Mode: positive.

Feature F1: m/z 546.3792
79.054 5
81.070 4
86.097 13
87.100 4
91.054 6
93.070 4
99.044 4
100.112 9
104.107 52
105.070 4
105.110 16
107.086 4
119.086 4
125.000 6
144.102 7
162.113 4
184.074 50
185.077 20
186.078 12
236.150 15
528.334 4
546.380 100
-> LDGTS 22:6, C32H51NO6, [M+H]+; lyso-DGTS or lyso-DGTA betaine lipid by its class-specific fragments. Double-bond position and branching are not determined. Elutes at 586 s.
Peaks: 79.054 C6H7+; 81.070 C6H9+; 91.054 C7H7+; 93.070 C7H9+; 99.044 C5H7O2+; 100.112 C6H14N+; 105.070 C8H9+; 107.086 C8H11+; 119.086 C9H11+; 144.102 C7H14NO2+; 162.113 C7H16NO3+; 236.150 C10H22NO5+; 546.380 C32H52NO6+ precursor

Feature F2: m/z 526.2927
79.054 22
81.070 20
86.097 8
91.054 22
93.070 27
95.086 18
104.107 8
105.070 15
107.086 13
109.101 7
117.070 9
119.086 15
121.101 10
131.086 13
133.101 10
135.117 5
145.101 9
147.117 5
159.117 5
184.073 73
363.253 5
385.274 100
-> The ion is C27H45NO7P+. Class: Glycerophospholipids. Elutes at 586 s.
Peaks: 79.054 C6H7+; 81.070 C6H9+; 86.097 C5H12N+; 91.054 C7H7+; 93.070 C7H9+; 95.086 C7H11+; 104.107 C5H14NO+; 105.070 C8H9+; 107.086 C8H11+; 109.101 C8H13+; 117.070 C9H9+; 119.086 C9H11+; 121.101 C9H13+; 131.086 C10H11+; 133.101 C10H13+; 135.117 C10H15+; 145.101 C11H13+; 147.117 C11H15+; 159.117 C12H15+; 184.073 C5H15NO4P+; 363.253 C22H35O4+; 385.274 C25H37O3+

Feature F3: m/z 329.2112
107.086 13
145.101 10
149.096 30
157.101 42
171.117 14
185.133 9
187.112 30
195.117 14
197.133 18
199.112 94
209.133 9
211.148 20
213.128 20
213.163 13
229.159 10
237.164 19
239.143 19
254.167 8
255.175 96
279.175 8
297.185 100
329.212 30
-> The ion is C21H29O3+. Elutes at 583 s.
Peaks: 107.086 C8H11+; 145.101 C11H13+; 149.096 C10H13O+; 157.101 C12H13+; 171.117 C13H15+; 185.133 C14H17+; 187.112 C13H15O+; 195.117 C15H15+; 197.133 C15H17+; 199.112 C14H15O+; 209.133 C16H17+; 211.148 C16H19+; 213.128 C15H17O+; 213.163 C16H21+; 229.159 C16H21O+; 237.164 C18H21+ loss of C3H8O3; 239.143 C17H19O+ loss of C4H10O2; 255.175 C18H23O+ loss of C3H6O2; 279.175 C20H23O+ loss of CH6O2; 297.185 C20H25O2+ loss of CH4O; 329.212 C21H29O3+ precursor

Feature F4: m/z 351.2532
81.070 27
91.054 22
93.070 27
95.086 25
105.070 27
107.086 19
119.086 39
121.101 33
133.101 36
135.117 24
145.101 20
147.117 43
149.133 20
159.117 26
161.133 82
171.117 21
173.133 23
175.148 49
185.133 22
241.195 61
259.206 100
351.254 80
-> The ion is C21H35O4+. Elutes at 583 s.
Peaks: 81.070 C6H9+; 91.054 C7H7+; 93.070 C7H9+; 95.086 C7H11+; 105.070 C8H9+; 107.086 C8H11+; 119.086 C9H11+; 121.101 C9H13+; 133.101 C10H13+; 135.117 C10H15+; 145.101 C11H13+; 147.117 C11H15+; 149.133 C11H17+; 159.117 C12H15+; 161.133 C12H17+; 171.117 C13H15+; 173.133 C13H17+; 175.148 C13H19+; 185.133 C14H17+; 241.195 C18H25+; 259.206 C18H27O+ loss of C3H8O3; 351.254 C21H35O4+ precursor

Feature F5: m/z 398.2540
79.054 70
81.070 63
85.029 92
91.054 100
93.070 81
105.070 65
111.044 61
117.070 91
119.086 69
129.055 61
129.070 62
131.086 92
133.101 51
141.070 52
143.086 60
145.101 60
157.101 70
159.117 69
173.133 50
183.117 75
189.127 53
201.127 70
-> Likely formula C21H32O6 ([M+NH4]+, ion C21H36NO6+). Elutes at 581 s.
Peaks: 79.054 C6H7+; 81.070 C6H9+; 85.029 C4H5O2+; 91.054 C7H7+; 93.070 C7H9+; 105.070 C8H9+; 111.044 C6H7O2+; 117.070 C9H9+; 119.086 C9H11+; 129.055 C6H9O3+; 129.070 C10H9+; 131.086 C10H11+; 133.101 C10H13+; 141.070 C11H9+; 143.086 C11H11+; 145.101 C11H13+; 157.101 C12H13+; 159.117 C12H15+; 173.133 C13H17+; 183.117 C14H15+; 189.127 C13H17O+; 201.127 C14H17O+

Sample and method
Source given for the study: Ocean Environmental Samples
Mass spectrometer: Q Exactive
Method: Q Exactive
Title: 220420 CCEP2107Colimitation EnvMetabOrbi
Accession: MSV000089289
